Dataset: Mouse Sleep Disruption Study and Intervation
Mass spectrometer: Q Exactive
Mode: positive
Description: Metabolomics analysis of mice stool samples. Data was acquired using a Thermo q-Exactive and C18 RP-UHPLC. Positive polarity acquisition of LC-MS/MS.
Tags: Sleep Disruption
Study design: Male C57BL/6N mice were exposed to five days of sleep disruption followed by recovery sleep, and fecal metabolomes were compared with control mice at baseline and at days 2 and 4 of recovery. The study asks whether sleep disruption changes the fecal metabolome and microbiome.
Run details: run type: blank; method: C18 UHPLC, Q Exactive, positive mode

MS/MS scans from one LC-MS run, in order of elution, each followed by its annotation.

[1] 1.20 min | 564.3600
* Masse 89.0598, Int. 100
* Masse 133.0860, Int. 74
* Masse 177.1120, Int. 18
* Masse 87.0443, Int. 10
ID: C24H50O13, seen as [M+NH4]+. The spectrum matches dodecaethylene glycol, OCCOCCOCCOCCOCCOCCOCCOCCOCCOCCOCCOCCO (MSI level 2).
Fragment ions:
87.0443 C4H7O2+
89.0598 C4H9O2+
133.0860 C6H13O3+
177.1120 C8H17O4+

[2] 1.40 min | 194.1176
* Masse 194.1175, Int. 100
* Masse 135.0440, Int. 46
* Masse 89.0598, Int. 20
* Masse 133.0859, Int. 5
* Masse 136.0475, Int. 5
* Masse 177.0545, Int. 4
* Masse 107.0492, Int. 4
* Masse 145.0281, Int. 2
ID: The ion is C11H16NO2+.
Fragment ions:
107.0492 C7H7O+ (C4H9NO lost)
135.0440 C8H7O2+ (C3H9N lost)
194.1175 precursor

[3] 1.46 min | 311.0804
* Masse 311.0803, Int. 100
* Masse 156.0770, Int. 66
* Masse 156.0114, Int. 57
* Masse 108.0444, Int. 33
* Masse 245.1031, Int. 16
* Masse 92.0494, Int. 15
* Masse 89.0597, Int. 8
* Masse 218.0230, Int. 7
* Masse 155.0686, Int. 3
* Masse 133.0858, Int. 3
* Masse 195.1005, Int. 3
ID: C12H14N4O4S, seen as [M+H]+. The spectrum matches Sulfadimethoxine, COc1cc(NS(=O)(=O)c2ccc(N)cc2)nc(OC)n1 (MSI level 2). The isomer Sulfadoxine (COc1ncnc(NS(=O)(=O)c2ccc(N)cc2)c1OC) fits about as well.
Fragment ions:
92.0494 C6H6N+
108.0444 C6H6NO+
156.0114 C6H6NO2S+ (C6H9N3O2 lost)
156.0770 C6H10N3O2+ (C6H5NO2S lost)
218.0230 C6H8N3O4S+ (C6H7N lost)
245.1031 C12H13N4O2+ (H2O2S lost)
311.0803 precursor

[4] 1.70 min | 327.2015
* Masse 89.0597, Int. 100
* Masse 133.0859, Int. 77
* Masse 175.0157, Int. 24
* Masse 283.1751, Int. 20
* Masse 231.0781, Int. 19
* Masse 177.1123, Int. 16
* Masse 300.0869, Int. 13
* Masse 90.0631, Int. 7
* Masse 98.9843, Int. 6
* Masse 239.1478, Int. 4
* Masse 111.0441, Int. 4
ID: [M+H]+ of C14H30O8: heptaethylene glycol, OCCOCCOCCOCCOCCOCCOCCO.
Fragment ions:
89.0597 C4H9O2+
111.0441 C6H7O2+
133.0859 C6H13O3+ (C8H18O5 lost)
177.1123 C8H17O4+ (C6H14O4 lost)
239.1478 C10H23O6+ (C4H8O2 lost)
283.1751 C12H27O7+ (C2H4O lost)
Chance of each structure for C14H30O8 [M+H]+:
heptaethylene glycol, OCCOCCOCCOCCOCCOCCOCCO: 95%
not listed: 5%

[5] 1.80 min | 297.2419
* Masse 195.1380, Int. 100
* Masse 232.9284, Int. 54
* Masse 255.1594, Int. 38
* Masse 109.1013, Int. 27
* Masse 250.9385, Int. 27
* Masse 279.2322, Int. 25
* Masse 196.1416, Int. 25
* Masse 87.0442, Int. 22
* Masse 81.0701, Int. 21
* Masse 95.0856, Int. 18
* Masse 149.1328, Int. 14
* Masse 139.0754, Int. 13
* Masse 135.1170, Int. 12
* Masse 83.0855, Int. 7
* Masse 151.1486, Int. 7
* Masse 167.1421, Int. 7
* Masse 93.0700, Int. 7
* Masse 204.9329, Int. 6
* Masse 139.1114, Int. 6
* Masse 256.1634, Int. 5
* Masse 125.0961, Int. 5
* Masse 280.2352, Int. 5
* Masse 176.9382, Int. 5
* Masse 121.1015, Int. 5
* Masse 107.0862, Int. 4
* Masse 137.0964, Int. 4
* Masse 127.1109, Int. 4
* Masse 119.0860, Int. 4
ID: The ion is C18H33O3+.
Fragment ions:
81.0701 C6H9+
83.0855 C6H11+
87.0442 C4H7O2+
93.0700 C7H9+
95.0856 C7H11+
107.0862 C8H11+ (C10H22O3 lost)
109.1013 C8H13+ (C10H20O3 lost)
119.0860 C9H11+ (C9H22O3 lost)
121.1015 C9H13+ (C9H20O3 lost)
125.0961 C8H13O+ (C10H20O2 lost)
127.1109 C8H15O+ (C10H18O2 lost)
135.1170 C10H15+ (C8H18O3 lost)
137.0964 C9H13O+ (C9H20O2 lost)
139.0754 C8H11O2+ (C10H22O lost)
139.1114 C9H15O+ (C9H18O2 lost)
149.1328 C11H17+ (C7H16O3 lost)
151.1486 C11H19+ (C7H14O3 lost)
167.1421 C11H19O+ (C7H14O2 lost)
195.1380 C12H19O2+ (C6H14O lost)
279.2322 C18H31O2+ (H2O lost)

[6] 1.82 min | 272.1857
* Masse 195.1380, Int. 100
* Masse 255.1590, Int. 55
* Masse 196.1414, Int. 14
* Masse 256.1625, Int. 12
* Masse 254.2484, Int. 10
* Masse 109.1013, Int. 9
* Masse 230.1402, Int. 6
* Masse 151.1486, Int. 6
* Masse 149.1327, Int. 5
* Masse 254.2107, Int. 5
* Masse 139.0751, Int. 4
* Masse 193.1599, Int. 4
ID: C14H26NO4+; most likely C14H22O4 as [M+NH4]+. No structure assigned.
Fragment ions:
109.1013 C8H13+ (C6H13NO4 lost)
139.0751 C8H11O2+ (C6H15NO2 lost)
149.1327 C11H17+ (C3H9NO4 lost)
151.1486 C11H19+ (C3H7NO4 lost)
193.1599 C13H21O+ (CH5NO3 lost)
195.1380 C12H19O2+ (C2H7NO2 lost)
230.1402 C11H20NO4+ (C3H6 lost)
255.1590 C14H23O4+ (NH3 lost)
Chance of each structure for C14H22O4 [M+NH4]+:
CCC1(C(C)C)OC(=O)C(=C(C)OC(C)=O)C1C: 8%
CC(C)(C)CC(C)(C)C1=CC(=O)OC1CC(=O)O: 6%
CCC1(CC)OC(=O)C(=C(C)OC(C)=O)C1(C)C: 5%
not listed: 81%

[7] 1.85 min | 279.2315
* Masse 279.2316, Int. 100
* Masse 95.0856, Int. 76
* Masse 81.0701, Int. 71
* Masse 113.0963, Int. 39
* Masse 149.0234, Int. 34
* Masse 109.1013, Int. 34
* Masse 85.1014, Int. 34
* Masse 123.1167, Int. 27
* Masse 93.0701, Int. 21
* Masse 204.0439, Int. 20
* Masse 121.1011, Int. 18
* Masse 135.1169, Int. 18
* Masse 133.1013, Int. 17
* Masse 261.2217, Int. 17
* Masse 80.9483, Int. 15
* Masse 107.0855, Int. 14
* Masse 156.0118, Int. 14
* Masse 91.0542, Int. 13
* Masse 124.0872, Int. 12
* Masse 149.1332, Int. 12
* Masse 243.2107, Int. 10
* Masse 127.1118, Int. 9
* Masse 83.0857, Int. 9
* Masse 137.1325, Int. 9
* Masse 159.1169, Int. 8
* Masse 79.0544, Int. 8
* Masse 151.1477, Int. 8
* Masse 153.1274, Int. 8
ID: The ion is C18H31O2+. Class: Fatty Acyls. May be an in-source fragment.
Fragment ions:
79.0544 C6H7+
81.0701 C6H9+ (C12H22O2 lost)
83.0857 C6H11+ (C12H20O2 lost)
85.1014 C6H13+ (C12H18O2 lost)
91.0542 C7H7+ (C11H24O2 lost)
93.0701 C7H9+ (C11H22O2 lost)
95.0856 C7H11+ (C11H20O2 lost)
107.0855 C8H11+ (C10H20O2 lost)
109.1013 C8H13+ (C10H18O2 lost)
113.0963 C7H13O+ (C11H18O lost)
121.1011 C9H13+ (C9H18O2 lost)
123.1167 C9H15+ (C9H16O2 lost)
127.1118 C8H15O+ (C10H16O lost)
133.1013 C10H13+ (C8H18O2 lost)
135.1169 C10H15+ (C8H16O2 lost)
137.1325 C10H17+ (C8H14O2 lost)
149.1332 C11H17+ (C7H14O2 lost)
151.1477 C11H19+ (C7H12O2 lost)
153.1274 C10H17O+ (C8H14O lost)
243.2107 C18H27+ (2 H2O lost)
261.2217 C18H29O+ (H2O lost)
279.2316 precursor

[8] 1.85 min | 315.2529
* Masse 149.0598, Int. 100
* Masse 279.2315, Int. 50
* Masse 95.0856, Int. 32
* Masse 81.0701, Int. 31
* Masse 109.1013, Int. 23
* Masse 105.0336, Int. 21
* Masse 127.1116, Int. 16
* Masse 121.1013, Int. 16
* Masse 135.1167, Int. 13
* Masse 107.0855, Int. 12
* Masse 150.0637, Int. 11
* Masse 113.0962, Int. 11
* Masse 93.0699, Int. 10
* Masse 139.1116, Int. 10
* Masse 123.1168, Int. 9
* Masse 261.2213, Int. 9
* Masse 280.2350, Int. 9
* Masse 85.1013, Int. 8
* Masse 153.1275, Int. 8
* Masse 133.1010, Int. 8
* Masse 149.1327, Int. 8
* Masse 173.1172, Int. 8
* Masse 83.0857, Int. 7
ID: Tentative: FA 18:1;O2 (C18H34O4, [M+H]+).
Fragment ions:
81.0701 C6H9+
83.0857 C6H11+
85.1013 C6H13+
93.0699 C7H9+
95.0856 C7H11+
105.0336 C7H5O+
107.0855 C8H11+
109.1013 C8H13+
113.0962 C7H13O+
121.1013 C9H13+ (C9H22O4 lost)
123.1168 C9H15+ (C9H20O4 lost)
133.1010 C10H13+ (C8H22O4 lost)
135.1167 C10H15+ (C8H20O4 lost)
149.1327 C11H17+ (C7H18O4 lost)
153.1275 C10H17O+ (C8H18O3 lost)
261.2213 C18H29O+ (3 H2O lost)
279.2315 C18H31O2+ (2 H2O lost)

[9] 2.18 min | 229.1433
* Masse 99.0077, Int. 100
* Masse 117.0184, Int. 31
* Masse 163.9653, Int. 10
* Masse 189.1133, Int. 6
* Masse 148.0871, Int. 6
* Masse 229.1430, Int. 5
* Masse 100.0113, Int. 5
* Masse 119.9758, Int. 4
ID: C12H21O4+; most likely C12H20O4 as [M+H]+. No structure assigned. Class: Fatty Acyls.
Fragment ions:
99.0077 C4H3O3+ (C8H18O lost)
117.0184 C4H5O4+ (C8H16 lost)
189.1133 C9H17O4+ (C3H4 lost)
229.1430 precursor
Chance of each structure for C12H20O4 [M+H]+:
bis(2-methylpropyl) (E)-but-2-enedioate, CC(C)COC(=O)C=CC(=O)OCC(C)C: 30%
Dibutyl maleate, CCCCOC(=O)C=CC(=O)OCCCC: 29%
bis(2-methylpropyl) 2-methylidenepropanedioate, C=C(C(=O)OCC(C)C)C(=O)OCC(C)C: 5%
not listed: 36%

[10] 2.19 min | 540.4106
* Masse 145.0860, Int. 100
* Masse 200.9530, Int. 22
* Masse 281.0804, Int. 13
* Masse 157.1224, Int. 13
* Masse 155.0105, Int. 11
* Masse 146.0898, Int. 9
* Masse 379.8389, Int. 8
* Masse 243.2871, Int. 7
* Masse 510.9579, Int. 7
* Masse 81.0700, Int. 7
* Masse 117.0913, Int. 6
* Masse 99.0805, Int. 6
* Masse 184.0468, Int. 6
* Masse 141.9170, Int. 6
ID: No confident match or formula.

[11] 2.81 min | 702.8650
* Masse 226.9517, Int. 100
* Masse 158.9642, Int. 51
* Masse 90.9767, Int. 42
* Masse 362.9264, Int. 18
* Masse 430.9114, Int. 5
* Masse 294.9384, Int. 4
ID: Unknown.

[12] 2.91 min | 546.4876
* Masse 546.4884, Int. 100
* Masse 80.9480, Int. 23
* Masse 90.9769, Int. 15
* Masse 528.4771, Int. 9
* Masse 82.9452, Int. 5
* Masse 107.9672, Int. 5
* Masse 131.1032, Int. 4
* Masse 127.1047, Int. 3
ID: Unassigned.

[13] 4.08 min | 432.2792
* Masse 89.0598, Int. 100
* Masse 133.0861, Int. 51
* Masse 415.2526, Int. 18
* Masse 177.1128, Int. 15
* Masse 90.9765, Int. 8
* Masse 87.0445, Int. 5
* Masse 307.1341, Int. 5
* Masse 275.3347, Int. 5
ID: [M+NH4]+ of C18H38O10: Nonaethylene glycol, OCCOCCOCCOCCOCCOCCOCCOCCOCCO, or an isomer much like it. Class: Organooxygen compounds.
Fragment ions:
87.0445 C4H7O2+
89.0598 C4H9O2+
133.0861 C6H13O3+
177.1128 C8H17O4+
415.2526 C18H39O10+ (NH3 lost)
Chance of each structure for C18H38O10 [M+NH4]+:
Nonaethylene glycol, OCCOCCOCCOCCOCCOCCOCCOCCOCCO: 44%
not listed: 56%

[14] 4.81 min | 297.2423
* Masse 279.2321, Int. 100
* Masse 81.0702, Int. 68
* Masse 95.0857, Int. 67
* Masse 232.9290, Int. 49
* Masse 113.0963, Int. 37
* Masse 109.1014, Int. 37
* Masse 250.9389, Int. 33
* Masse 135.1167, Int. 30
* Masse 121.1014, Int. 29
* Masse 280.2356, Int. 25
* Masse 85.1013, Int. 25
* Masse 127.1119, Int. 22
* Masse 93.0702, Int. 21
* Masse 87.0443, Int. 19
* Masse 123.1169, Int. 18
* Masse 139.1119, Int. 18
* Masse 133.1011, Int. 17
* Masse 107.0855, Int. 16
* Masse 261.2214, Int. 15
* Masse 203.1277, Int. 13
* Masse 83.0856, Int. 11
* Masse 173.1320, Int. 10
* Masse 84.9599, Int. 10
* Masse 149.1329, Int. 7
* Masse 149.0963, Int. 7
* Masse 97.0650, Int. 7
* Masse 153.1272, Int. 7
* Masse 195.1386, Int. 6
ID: The ion is C18H33O3+.
Fragment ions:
81.0702 C6H9+
83.0856 C6H11+
85.1013 C6H13+
87.0443 C4H7O2+
93.0702 C7H9+
95.0857 C7H11+
97.0650 C6H9O+
107.0855 C8H11+ (C10H22O3 lost)
109.1014 C8H13+ (C10H20O3 lost)
113.0963 C7H13O+ (C11H20O2 lost)
121.1014 C9H13+ (C9H20O3 lost)
123.1169 C9H15+ (C9H18O3 lost)
127.1119 C8H15O+ (C10H18O2 lost)
133.1011 C10H13+ (C8H20O3 lost)
135.1167 C10H15+ (C8H18O3 lost)
139.1119 C9H15O+ (C9H18O2 lost)
149.0963 C10H13O+ (C8H20O2 lost)
149.1329 C11H17+ (C7H16O3 lost)
153.1272 C10H17O+ (C8H16O2 lost)
195.1386 C12H19O2+ (C6H14O lost)
261.2214 C18H29O+ (2 H2O lost)
279.2321 C18H31O2+ (H2O lost)

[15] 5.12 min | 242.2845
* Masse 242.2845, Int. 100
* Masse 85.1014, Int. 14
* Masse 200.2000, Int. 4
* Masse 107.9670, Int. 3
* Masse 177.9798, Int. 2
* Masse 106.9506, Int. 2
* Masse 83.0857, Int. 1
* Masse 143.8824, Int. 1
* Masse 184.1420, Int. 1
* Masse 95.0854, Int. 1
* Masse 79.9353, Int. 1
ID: The ion is C16H36N+. Class: Organonitrogen compounds.
Fragment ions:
83.0857 C6H11+ (C10H25N lost)
85.1014 C6H13+ (C10H23N lost)
242.2845 precursor
